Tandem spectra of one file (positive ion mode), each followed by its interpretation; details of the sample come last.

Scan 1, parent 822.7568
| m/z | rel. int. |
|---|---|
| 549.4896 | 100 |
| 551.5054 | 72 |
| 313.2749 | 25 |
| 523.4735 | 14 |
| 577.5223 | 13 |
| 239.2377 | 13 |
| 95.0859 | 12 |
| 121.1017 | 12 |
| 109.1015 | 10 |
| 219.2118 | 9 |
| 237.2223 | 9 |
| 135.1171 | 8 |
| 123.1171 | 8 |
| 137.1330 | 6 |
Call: Level 3: TG 48:1 | C51H96O6 | [M+NH4]+. It comes off at 27.9 min.
Peaks: 577.5223: C37H69O4+; 551.5054: C35H67O4+; 549.4896: C35H65O4+; 523.4735: C33H63O4+; 313.2749: C19H37O3+; 239.2377: C16H31O+; 237.2223: C16H29O+; 219.2118: C16H27+; 137.1330: C10H17+; 135.1171: C10H15+; 123.1171: C9H15+; 121.1017: C9H13+; 109.1015: C8H13+; 95.0859: C7H11+

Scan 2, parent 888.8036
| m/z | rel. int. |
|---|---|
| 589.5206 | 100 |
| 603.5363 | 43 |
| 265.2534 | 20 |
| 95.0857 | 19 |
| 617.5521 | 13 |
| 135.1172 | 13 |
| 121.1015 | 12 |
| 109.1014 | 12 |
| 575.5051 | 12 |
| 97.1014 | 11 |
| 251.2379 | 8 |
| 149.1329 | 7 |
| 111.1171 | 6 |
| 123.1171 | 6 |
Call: triacylglycerol; TG 53:3; C56H102O6; [M+NH4]+. It comes off at 27.9 min.
Peaks: 617.5521: C40H73O4+; 603.5363: C39H71O4+; 589.5206: C38H69O4+; 575.5051: C37H67O4+; 265.2534: C18H33O+; 251.2379: C17H31O+; 149.1329: C11H17+; 135.1172: C10H15+; 123.1171: C9H15+; 121.1015: C9H13+; 111.1171: C8H15+; 109.1014: C8H13+; 97.1014: C7H13+; 95.0857: C7H11+

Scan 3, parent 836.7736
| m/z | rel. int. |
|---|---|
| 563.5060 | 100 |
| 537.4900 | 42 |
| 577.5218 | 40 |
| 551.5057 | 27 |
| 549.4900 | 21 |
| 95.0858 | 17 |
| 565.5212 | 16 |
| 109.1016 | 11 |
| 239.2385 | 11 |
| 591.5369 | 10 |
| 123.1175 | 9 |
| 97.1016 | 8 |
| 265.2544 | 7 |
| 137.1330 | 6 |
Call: Lipid: TG 49:1 (C52H98O6, [M+NH4]+). Only the total of carbons and double bonds is known. It comes off at 28.0 min.
Peaks: 591.5369: C38H71O4+; 577.5218: C37H69O4+; 565.5212: C36H69O4+; 563.5060: C36H67O4+; 551.5057: C35H67O4+; 549.4900: C35H65O4+; 537.4900: C34H65O4+; 265.2544: C18H33O+; 239.2385: C16H31O+; 137.1330: C10H17+; 123.1175: C9H15+; 109.1016: C8H13+; 97.1016: C7H13+; 95.0858: C7H11+

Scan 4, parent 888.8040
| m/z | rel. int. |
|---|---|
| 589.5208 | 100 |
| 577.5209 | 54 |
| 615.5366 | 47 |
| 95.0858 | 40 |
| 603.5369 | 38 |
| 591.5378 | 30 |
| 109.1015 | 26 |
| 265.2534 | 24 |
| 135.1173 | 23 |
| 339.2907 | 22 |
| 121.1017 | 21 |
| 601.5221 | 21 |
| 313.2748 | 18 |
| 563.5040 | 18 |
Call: Lipid: TG 53:3 (C56H102O6, [M+NH4]+). Only the total of carbons and double bonds is known. It comes off at 28.1 min.
Peaks: 615.5366: C40H71O4+; 603.5369: C39H71O4+; 601.5221: C39H69O4+; 591.5378: C38H71O4+; 589.5208: C38H69O4+; 577.5209: C37H69O4+; 563.5040: C36H67O4+; 339.2907: C21H39O3+; 313.2748: C19H37O3+; 265.2534: C18H33O+; 135.1173: C10H15+; 121.1017: C9H13+; 109.1015: C8H13+; 95.0858: C7H11+

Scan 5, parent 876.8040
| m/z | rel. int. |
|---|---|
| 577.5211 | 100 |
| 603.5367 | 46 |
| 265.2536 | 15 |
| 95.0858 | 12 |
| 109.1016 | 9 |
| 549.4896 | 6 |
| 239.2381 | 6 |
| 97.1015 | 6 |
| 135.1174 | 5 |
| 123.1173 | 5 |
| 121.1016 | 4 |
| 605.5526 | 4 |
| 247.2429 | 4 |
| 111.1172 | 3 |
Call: Level 3: TG 52:2 | C55H102O6 | [M+NH4]+. It comes off at 28.1 min.
Peaks: 605.5526: C39H73O4+; 603.5367: C39H71O4+; 577.5211: C37H69O4+; 549.4896: C35H65O4+; 265.2536: C18H33O+; 247.2429: C18H31+; 239.2381: C16H31O+; 135.1174: C10H15+; 123.1173: C9H15+; 121.1016: C9H13+; 109.1016: C8H13+; 97.1015: C7H13+; 95.0858: C7H11+

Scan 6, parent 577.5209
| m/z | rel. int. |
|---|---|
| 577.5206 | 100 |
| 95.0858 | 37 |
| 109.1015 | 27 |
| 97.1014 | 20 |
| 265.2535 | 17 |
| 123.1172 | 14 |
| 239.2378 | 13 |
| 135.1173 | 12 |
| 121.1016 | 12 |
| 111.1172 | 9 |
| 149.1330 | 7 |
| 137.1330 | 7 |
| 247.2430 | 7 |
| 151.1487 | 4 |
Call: The ion is C37H69O4+. Class: Glycerolipids. (p = 1.00). It comes off at 28.2 min.
Peaks: 577.5206: C37H69O4+ precursor; 265.2535: C18H33O+; 247.2430: C18H31+; 239.2378: C16H31O+; 151.1487: C11H19+; 149.1330: C11H17+; 137.1330: C10H17+; 135.1173: C10H15+; 123.1172: C9H15+; 121.1016: C9H13+; 111.1172: C8H15+; 109.1015: C8H13+; 97.1014: C7H13+; 95.0858: C7H11+

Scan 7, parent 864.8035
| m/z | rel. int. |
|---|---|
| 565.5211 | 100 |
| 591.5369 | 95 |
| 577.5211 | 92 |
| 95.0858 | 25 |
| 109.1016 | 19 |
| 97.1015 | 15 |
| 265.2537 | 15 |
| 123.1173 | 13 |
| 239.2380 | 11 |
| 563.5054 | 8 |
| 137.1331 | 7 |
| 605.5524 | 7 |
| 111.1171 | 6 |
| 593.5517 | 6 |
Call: triacylglycerol; TG 51:1; C54H102O6; [M+NH4]+. Sum composition; the individual chains are not resolved. It comes off at 28.3 min.
Peaks: 605.5524: C39H73O4+; 593.5517: C38H73O4+; 591.5369: C38H71O4+; 577.5211: C37H69O4+; 565.5211: C36H69O4+; 563.5054: C36H67O4+; 265.2537: C18H33O+; 239.2380: C16H31O+; 137.1331: C10H17+; 123.1173: C9H15+; 111.1171: C8H15+; 109.1016: C8H13+; 97.1015: C7H13+; 95.0858: C7H11+

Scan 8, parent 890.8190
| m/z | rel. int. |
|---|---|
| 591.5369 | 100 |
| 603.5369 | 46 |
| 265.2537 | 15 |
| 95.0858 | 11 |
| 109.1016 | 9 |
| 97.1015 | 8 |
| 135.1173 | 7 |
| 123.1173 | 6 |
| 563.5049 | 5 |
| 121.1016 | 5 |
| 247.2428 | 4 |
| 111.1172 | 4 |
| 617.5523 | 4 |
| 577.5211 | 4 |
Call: Level 3: TG 53:2 | C56H104O6 | [M+NH4]+. Sum composition; the individual chains are not resolved. It comes off at 28.3 min.
Peaks: 617.5523: C40H73O4+; 603.5369: C39H71O4+; 591.5369: C38H71O4+; 577.5211: C37H69O4+; 563.5049: C36H67O4+; 265.2537: C18H33O+; 247.2428: C18H31+; 135.1173: C10H15+; 123.1173: C9H15+; 121.1016: C9H13+; 111.1172: C8H15+; 109.1016: C8H13+; 97.1015: C7H13+; 95.0858: C7H11+

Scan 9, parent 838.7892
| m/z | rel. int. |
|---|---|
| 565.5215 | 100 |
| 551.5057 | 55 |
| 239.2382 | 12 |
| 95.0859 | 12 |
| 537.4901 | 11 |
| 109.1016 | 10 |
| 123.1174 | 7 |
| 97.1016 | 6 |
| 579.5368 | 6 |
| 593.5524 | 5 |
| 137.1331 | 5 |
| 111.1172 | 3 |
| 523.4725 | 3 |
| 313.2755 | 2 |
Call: [M+NH4]+ of TG 49:0, C52H100O6 (rule-based lipid annotation). It comes off at 28.3 min.
Peaks: 593.5524: C38H73O4+; 579.5368: C37H71O4+; 565.5215: C36H69O4+; 551.5057: C35H67O4+; 537.4901: C34H65O4+; 239.2382: C16H31O+; 137.1331: C10H17+; 123.1174: C9H15+; 109.1016: C8H13+; 97.1016: C7H13+; 95.0859: C7H11+

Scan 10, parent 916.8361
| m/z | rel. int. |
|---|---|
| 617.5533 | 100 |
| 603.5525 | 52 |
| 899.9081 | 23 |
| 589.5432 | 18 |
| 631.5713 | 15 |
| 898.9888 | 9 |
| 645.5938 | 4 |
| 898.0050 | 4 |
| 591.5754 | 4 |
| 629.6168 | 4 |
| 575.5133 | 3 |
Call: C58H110NO6+; most likely C58H106O6 as [M+NH4]+. No structure assigned. Class: Glycerolipids. (p = 1.00). It comes off at 28.4 min.
Peaks: 617.5533: C40H73O4+; 589.5432: C35H73O6+

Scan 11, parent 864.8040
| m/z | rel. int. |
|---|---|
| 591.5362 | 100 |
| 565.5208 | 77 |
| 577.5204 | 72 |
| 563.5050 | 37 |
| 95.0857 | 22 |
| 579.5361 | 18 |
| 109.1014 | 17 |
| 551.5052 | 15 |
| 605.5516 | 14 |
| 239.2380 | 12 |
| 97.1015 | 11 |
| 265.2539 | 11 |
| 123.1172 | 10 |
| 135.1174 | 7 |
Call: Level 3: TG 51:1 | C54H102O6 | [M+NH4]+. It comes off at 28.5 min.
Peaks: 605.5516: C39H73O4+; 591.5362: C38H71O4+; 579.5361: C37H71O4+; 577.5204: C37H69O4+; 565.5208: C36H69O4+; 563.5050: C36H67O4+; 551.5052: C35H67O4+; 265.2539: C18H33O+; 239.2380: C16H31O+; 135.1174: C10H15+; 123.1172: C9H15+; 109.1014: C8H13+; 97.1015: C7H13+; 95.0857: C7H11+

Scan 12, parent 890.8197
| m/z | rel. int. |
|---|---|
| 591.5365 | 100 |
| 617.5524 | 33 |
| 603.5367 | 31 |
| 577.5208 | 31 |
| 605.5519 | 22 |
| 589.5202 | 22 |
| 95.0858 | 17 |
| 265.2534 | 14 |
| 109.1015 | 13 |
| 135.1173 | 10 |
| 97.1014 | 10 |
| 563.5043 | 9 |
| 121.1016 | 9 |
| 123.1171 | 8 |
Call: Level 3: TG 53:2 | C56H104O6 | [M+NH4]+. It comes off at 28.5 min.
Peaks: 617.5524: C40H73O4+; 605.5519: C39H73O4+; 603.5367: C39H71O4+; 591.5365: C38H71O4+; 589.5202: C38H69O4+; 577.5208: C37H69O4+; 563.5043: C36H67O4+; 265.2534: C18H33O+; 135.1173: C10H15+; 123.1171: C9H15+; 121.1016: C9H13+; 109.1015: C8H13+; 97.1014: C7H13+; 95.0858: C7H11+

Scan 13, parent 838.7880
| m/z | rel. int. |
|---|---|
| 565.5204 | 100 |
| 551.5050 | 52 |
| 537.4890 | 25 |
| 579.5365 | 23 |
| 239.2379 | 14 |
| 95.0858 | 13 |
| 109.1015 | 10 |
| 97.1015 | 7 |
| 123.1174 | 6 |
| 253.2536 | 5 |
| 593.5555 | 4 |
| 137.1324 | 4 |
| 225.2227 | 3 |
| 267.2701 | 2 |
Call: Lipid: TG 49:0 (C52H100O6, [M+NH4]+). It comes off at 28.5 min.
Peaks: 579.5365: C37H71O4+; 565.5204: C36H69O4+; 551.5050: C35H67O4+; 537.4890: C34H65O4+; 253.2536: C17H33O+; 239.2379: C16H31O+; 123.1174: C9H15+; 109.1015: C8H13+; 97.1015: C7H13+; 95.0858: C7H11+

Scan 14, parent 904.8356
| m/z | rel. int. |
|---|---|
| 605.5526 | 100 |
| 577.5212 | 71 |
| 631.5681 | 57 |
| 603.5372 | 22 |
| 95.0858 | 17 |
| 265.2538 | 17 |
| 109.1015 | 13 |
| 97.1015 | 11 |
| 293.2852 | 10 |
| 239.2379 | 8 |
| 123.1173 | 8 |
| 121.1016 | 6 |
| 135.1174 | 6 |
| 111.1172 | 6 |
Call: Lipid: TG 54:2 (C57H106O6, [M+NH4]+). Only the total of carbons and double bonds is known. It comes off at 28.6 min.
Peaks: 631.5681: C41H75O4+; 605.5526: C39H73O4+; 603.5372: C39H71O4+; 577.5212: C37H69O4+; 293.2852: C20H37O+; 265.2538: C18H33O+; 239.2379: C16H31O+; 135.1174: C10H15+; 123.1173: C9H15+; 121.1016: C9H13+; 111.1172: C8H15+; 109.1015: C8H13+; 97.1015: C7H13+; 95.0858: C7H11+

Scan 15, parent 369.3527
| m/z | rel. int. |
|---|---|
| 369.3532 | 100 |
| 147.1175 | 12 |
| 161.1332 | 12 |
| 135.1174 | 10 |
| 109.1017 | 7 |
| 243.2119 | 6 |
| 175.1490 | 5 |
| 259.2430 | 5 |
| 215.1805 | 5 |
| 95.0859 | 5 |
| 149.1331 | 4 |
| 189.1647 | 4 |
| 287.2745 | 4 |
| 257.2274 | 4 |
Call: The ion is C27H45+. Class: Steroids and steroid derivatives. (p = 1.00). It comes off at 28.6 min.
Peaks: 369.3532: C27H45+ precursor; 287.2745: C21H35+ loss of C6H10; 259.2430: C19H31+; 257.2274: C19H29+; 243.2119: C18H27+; 215.1805: C16H23+; 189.1647: C14H21+; 175.1490: C13H19+; 161.1332: C12H17+; 149.1331: C11H17+; 147.1175: C11H15+; 135.1174: C10H15+; 109.1017: C8H13+; 95.0859: C7H11+

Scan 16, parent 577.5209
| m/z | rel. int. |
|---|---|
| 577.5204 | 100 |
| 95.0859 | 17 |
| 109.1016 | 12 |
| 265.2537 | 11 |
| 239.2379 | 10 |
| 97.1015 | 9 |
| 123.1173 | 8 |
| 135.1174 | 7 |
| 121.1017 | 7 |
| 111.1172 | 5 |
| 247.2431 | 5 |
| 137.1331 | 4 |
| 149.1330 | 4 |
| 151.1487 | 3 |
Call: The ion is C37H69O4+. (p = 1.00). It comes off at 28.7 min.
Peaks: 577.5204: C37H69O4+ precursor; 265.2537: C18H33O+; 247.2431: C18H31+; 239.2379: C16H31O+; 151.1487: C11H19+; 149.1330: C11H17+; 137.1331: C10H17+; 135.1174: C10H15+; 123.1173: C9H15+; 121.1017: C9H13+; 111.1172: C8H15+; 109.1016: C8H13+; 97.1015: C7H13+; 95.0859: C7H11+

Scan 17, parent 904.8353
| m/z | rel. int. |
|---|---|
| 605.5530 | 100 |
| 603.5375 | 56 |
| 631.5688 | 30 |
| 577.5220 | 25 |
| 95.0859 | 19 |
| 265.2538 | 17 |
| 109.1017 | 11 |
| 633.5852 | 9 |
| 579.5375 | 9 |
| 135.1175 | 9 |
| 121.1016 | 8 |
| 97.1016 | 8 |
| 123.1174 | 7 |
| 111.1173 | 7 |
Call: Level 3: TG 54:2 | C57H106O6 | [M+NH4]+. Sum composition; the individual chains are not resolved. It comes off at 28.7 min.
Peaks: 633.5852: C41H77O4+; 631.5688: C41H75O4+; 605.5530: C39H73O4+; 603.5375: C39H71O4+; 579.5375: C37H71O4+; 577.5220: C37H69O4+; 265.2538: C18H33O+; 135.1175: C10H15+; 123.1174: C9H15+; 121.1016: C9H13+; 111.1173: C8H15+; 109.1017: C8H13+; 97.1016: C7H13+; 95.0859: C7H11+

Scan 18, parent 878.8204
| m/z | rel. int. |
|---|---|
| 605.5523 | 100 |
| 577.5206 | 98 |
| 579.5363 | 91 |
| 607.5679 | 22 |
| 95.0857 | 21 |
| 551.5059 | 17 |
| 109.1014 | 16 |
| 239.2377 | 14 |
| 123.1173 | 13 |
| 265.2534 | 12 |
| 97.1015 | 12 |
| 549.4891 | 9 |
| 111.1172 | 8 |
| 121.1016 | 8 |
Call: triacylglycerol; TG 52:1; C55H104O6; [M+NH4]+. Sum composition; the individual chains are not resolved. It comes off at 28.8 min.
Peaks: 607.5679: C39H75O4+; 605.5523: C39H73O4+; 579.5363: C37H71O4+; 577.5206: C37H69O4+; 551.5059: C35H67O4+; 549.4891: C35H65O4+; 265.2534: C18H33O+; 239.2377: C16H31O+; 123.1173: C9H15+; 121.1016: C9H13+; 111.1172: C8H15+; 109.1014: C8H13+; 97.1015: C7H13+; 95.0857: C7H11+

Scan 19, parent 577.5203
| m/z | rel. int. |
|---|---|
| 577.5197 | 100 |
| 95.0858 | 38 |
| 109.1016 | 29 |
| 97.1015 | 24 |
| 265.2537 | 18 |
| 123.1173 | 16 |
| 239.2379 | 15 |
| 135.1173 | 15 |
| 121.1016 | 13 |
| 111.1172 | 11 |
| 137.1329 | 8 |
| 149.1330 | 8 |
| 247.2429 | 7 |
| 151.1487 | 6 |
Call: The ion is C37H69O4+. Class: Glycerolipids. (p = 1.00). It comes off at 28.8 min.
Peaks: 577.5197: C37H69O4+ precursor; 265.2537: C18H33O+; 247.2429: C18H31+; 239.2379: C16H31O+; 151.1487: C11H19+; 149.1330: C11H17+; 137.1329: C10H17+; 135.1173: C10H15+; 123.1173: C9H15+; 121.1016: C9H13+; 111.1172: C8H15+; 109.1016: C8H13+; 97.1015: C7H13+; 95.0858: C7H11+

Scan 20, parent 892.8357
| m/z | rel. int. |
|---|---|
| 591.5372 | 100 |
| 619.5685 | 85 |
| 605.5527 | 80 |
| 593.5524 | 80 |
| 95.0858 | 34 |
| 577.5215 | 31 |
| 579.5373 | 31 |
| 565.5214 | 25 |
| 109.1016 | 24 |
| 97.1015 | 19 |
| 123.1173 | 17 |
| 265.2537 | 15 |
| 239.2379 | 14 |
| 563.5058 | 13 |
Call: Level 3: TG 53:1 | C56H106O6 | [M+NH4]+. It comes off at 28.9 min.
Peaks: 619.5685: C40H75O4+; 605.5527: C39H73O4+; 593.5524: C38H73O4+; 591.5372: C38H71O4+; 579.5373: C37H71O4+; 577.5215: C37H69O4+; 565.5214: C36H69O4+; 563.5058: C36H67O4+; 265.2537: C18H33O+; 239.2379: C16H31O+; 123.1173: C9H15+; 109.1016: C8H13+; 97.1015: C7H13+; 95.0858: C7H11+

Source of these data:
Species: Homo sapiens
Mass spectrometer: LTQ Orbitrap Velos
Study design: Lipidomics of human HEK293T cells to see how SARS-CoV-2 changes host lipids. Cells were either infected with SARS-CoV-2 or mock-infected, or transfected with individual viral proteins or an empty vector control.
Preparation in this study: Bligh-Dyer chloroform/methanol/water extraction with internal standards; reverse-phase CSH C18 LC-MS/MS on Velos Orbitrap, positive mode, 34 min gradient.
Treatment: mock infection
Time: 24 h
Material: cells
Strain: HEK293T-ACE2
Title: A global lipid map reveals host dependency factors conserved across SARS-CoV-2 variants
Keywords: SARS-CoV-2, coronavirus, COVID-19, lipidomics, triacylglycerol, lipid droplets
